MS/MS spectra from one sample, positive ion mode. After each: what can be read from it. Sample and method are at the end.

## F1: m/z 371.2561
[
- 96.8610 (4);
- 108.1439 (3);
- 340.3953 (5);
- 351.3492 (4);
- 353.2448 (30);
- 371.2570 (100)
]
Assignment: Composition C22H36NaO3+; not identified further. Estimated probability 0.92. Retention 7.0 min.
Peak assignments: 371.2570 C22H36NaO3+ (precursor) | 353.2448 C22H34NaO2+ loss of H2O

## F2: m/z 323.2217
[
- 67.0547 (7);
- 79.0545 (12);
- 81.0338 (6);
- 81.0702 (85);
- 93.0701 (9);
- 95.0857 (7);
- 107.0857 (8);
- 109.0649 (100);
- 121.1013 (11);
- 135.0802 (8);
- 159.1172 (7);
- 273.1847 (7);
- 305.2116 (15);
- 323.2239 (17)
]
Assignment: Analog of Oxandrolone (CC12COC(=O)CC1CCC1C2CCC2(C)C1CCC2(C)O); mass difference +15.9949, +O. Ion C19H31O4+, neutral C19H30O4. The scaffold is a hypothesis. Retention 5.3 min.
Peak assignments: 323.2239 C19H31O4+ (precursor) | 305.2116 C19H29O3+ loss of H2O | 159.1172 C12H15+ | 135.0802 C9H11O+ | 121.1013 C9H13+ | 109.0649 C7H9O+ | 107.0857 C8H11+ | 95.0857 C7H11+ | 93.0701 C7H9+ | 81.0702 C6H9+ | 81.0338 C5H5O+ | 79.0545 C6H7+ | 67.0547 C5H7+

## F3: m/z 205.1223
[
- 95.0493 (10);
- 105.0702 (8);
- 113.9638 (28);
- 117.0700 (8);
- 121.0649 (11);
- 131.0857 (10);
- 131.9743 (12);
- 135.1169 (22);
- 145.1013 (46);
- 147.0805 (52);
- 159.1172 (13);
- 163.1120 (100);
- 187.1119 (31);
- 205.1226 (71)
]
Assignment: Composition C13H17O2+; not identified further. Estimated probability 0.99. Retention 5.3 min.
Peak assignments: 205.1226 C13H17O2+ (precursor) | 187.1119 C13H15O+ loss of H2O | 163.1120 C11H15O+ loss of C2H2O | 159.1172 C12H15+ loss of CH2O2 | 147.0805 C10H11O+ loss of C3H6O | 145.1013 C11H13+ loss of C2H4O2 | 135.1169 C10H15+ loss of C3H2O2 | 131.0857 C10H11+ loss of C3H6O2 | 121.0649 C8H9O+ loss of C5H8O | 117.0700 C9H9+ loss of C4H8O2 | 105.0702 C8H9+ | 95.0493 C6H7O+

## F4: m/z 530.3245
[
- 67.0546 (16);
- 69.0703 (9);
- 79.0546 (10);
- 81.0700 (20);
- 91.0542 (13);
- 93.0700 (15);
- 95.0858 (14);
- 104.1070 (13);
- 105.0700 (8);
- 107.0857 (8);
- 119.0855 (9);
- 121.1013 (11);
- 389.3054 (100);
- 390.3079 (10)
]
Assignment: Composition C27H49NO7P+; not identified further. Estimated probability 1.00. Retention 6.4 min.
Peak assignments: 389.3054 C25H41O3+ | 121.1013 C9H13+ | 119.0855 C9H11+ | 107.0857 C8H11+ | 105.0700 C8H9+ | 104.1070 C5H14NO+ | 95.0858 C7H11+ | 93.0700 C7H9+ | 91.0542 C7H7+ | 81.0700 C6H9+ | 79.0546 C6H7+ | 69.0703 C5H9+ | 67.0546 C5H7+

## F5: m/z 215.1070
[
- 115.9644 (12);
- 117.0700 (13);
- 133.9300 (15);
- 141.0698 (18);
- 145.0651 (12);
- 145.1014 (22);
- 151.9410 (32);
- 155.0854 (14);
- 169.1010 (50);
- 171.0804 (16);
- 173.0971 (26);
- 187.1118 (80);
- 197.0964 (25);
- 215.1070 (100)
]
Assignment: Composition C14H15O2+; not identified further. Estimated probability 1.00. Retention 6.5 min.
Peak assignments: 215.1070 C14H15O2+ (precursor) | 197.0964 C14H13O+ loss of H2O | 187.1118 C13H15O+ loss of CO | 173.0971 C12H13O+ loss of C2H2O | 171.0804 C12H11O+ loss of C2H4O | 169.1010 C13H13+ loss of CH2O2 | 155.0854 C12H11+ loss of C2H4O2 | 145.1014 C11H13+ loss of C3H2O2 | 145.0651 C10H9O+ loss of C4H6O | 141.0698 C11H9+ loss of C3H6O2 | 117.0700 C9H9+ loss of C5H6O2

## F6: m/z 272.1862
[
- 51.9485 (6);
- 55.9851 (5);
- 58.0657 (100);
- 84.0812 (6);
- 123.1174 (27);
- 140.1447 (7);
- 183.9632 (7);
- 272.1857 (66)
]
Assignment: Ion C14H26NO4+, likely [M+H]+ of C14H25NO4; structure open. Likely class: Fatty Acyls. Estimated probability 0.96. Retention 2.2 min.
Candidates for C14H25NO4 [M+H]+, with the chance of each: COC(=O)CCC(=O)OC1CC(C)(C)NC(C)(C)C1: 0.25 | CC1(C)CC(OC(=O)CCCC(=O)O)CC(C)(C)N1: 0.23 | CC(CC(=O)OC1CC(C)(C)NC(C)(C)C1)C(=O)O: 0.04 | something else: 0.48
Peak assignments: 272.1857 C14H26NO4+ (precursor) | 123.1174 C9H15+ | 84.0812 C5H10N+ | 58.0657 C3H8N+

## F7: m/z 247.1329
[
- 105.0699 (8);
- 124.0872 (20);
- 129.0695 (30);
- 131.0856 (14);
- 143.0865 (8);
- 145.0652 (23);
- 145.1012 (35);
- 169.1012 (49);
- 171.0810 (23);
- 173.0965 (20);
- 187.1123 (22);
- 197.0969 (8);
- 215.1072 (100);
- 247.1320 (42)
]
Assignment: Composition C15H19O3+; not identified further. Estimated probability 1.00. Retention 5.8 min.
Peak assignments: 247.1320 C15H19O3+ (precursor) | 215.1072 C14H15O2+ loss of CH4O | 197.0969 C14H13O+ loss of CH6O2 | 187.1123 C13H15O+ loss of C2H4O2 | 173.0965 C12H13O+ loss of C3H6O2 | 171.0810 C12H11O+ loss of C3H8O2 | 169.1012 C13H13+ loss of C2H6O3 | 145.1012 C11H13+ | 145.0652 C10H9O+ | 143.0865 C11H11+ | 131.0856 C10H11+ | 129.0695 C10H9+ | 105.0699 C8H9+

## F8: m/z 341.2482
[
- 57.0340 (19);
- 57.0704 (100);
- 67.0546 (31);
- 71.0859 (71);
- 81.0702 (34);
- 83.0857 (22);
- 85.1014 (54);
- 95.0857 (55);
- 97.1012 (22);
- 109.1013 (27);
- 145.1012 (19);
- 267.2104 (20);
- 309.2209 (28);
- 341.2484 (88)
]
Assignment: Best ion formula, uncertain: C23H33O2+. Estimated probability 0.57. Retention 7.4 min.
Peak assignments: 341.2484 C23H33O2+ (precursor) | 309.2209 C22H29O+ loss of CH4O | 267.2104 C20H27+ loss of C3H6O2 | 145.1012 C11H13+ | 109.1013 C8H13+ | 97.1012 C7H13+ | 95.0857 C7H11+ | 85.1014 C6H13+ | 83.0857 C6H11+ | 81.0702 C6H9+ | 71.0859 C5H11+ | 67.0546 C5H7+ | 57.0704 C4H9+ | 57.0340 C3H5O+

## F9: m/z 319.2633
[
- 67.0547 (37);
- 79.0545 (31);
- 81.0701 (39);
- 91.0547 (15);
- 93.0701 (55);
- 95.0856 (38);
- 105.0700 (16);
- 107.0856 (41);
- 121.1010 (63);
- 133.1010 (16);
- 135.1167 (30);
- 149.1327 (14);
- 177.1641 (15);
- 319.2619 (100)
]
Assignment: Composition C21H35O2+; not identified further. Estimated probability 1.00. Retention 7.6 min.
Peak assignments: 319.2619 C21H35O2+ (precursor) | 177.1641 C13H21+ | 149.1327 C11H17+ | 135.1167 C10H15+ | 133.1010 C10H13+ | 121.1010 C9H13+ | 107.0856 C8H11+ | 105.0700 C8H9+ | 95.0856 C7H11+ | 93.0701 C7H9+ | 91.0547 C7H7+ | 81.0701 C6H9+ | 79.0545 C6H7+ | 67.0547 C5H7+

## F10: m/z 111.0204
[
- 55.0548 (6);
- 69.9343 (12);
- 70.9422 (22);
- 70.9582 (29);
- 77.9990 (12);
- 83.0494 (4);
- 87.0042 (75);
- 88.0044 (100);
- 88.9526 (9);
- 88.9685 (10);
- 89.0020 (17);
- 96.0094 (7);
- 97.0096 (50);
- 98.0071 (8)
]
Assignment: Not annotated. Retention 5.5 min.

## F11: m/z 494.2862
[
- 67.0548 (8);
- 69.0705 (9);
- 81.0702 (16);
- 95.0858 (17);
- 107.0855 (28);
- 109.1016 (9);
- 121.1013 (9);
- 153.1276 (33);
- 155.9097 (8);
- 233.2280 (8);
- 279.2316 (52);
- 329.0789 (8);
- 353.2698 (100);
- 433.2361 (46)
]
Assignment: Composition C23H45NO8P+; not identified further. Estimated probability 0.99. Retention 5.4 min.
Peak assignments: 433.2361 C21H38O7P+ loss of C2H7NO | 353.2698 C21H37O4+ | 279.2316 C18H31O2+ | 153.1276 C10H17O+ | 121.1013 C9H13+ | 109.1016 C8H13+ | 107.0855 C8H11+ | 95.0858 C7H11+ | 81.0702 C6H9+ | 69.0705 C5H9+ | 67.0548 C5H7+

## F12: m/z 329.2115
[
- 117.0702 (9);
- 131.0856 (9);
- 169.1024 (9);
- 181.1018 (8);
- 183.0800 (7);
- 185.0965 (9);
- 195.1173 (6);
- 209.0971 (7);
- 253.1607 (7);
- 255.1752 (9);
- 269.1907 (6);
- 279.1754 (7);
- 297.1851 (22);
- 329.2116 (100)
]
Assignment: Composition C21H29O3+; not identified further. Estimated probability 0.95. Retention 5.7 min.
Peak assignments: 329.2116 C21H29O3+ (precursor) | 297.1851 C20H25O2+ loss of CH4O | 279.1754 C20H23O+ loss of CH6O2 | 269.1907 C19H25O+ loss of C2H4O2 | 255.1752 C18H23O+ loss of C3H6O2 | 195.1173 C15H15+ | 185.0965 C13H13O+ | 183.0800 C13H11O+ | 181.1018 C14H13+ | 131.0856 C10H11+ | 117.0702 C9H9+

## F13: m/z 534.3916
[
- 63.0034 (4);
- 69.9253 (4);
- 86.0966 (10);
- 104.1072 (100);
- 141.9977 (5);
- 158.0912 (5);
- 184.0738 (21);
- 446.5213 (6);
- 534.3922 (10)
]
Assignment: Composition C28H57NO6P+; not identified further. Estimated probability 0.99. Retention 6.7 min.
Peak assignments: 534.3922 C28H57NO6P+ (precursor) | 184.0738 C5H15NO4P+ | 104.1072 C5H14NO+ | 86.0966 C5H12N+

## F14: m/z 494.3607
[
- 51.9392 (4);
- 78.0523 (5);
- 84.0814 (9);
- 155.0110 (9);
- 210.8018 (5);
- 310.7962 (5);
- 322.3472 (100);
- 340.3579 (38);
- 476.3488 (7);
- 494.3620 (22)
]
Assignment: C25H52NO6P, seen as [M+H]+: LPE O-20:1. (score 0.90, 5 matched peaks). Retention 7.7 min.
Peak assignments: 494.3620 C25H53NO6P+ (precursor) | 340.3579 C22H46NO+ | 322.3472 C22H44N+ | 155.0110 C3H8O5P+ | 84.0814 C5H10N+

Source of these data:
Species: Mus musculus
Instrument: Q Exactive
Run details: material: uterus; sex: female; extract: methanol-water (1:1); method: C18 reverse phase, positive ESI, Q Exactive
Study: ABX 3D Mouse Plates 17-21
Tags: Antibiotics, mouse models
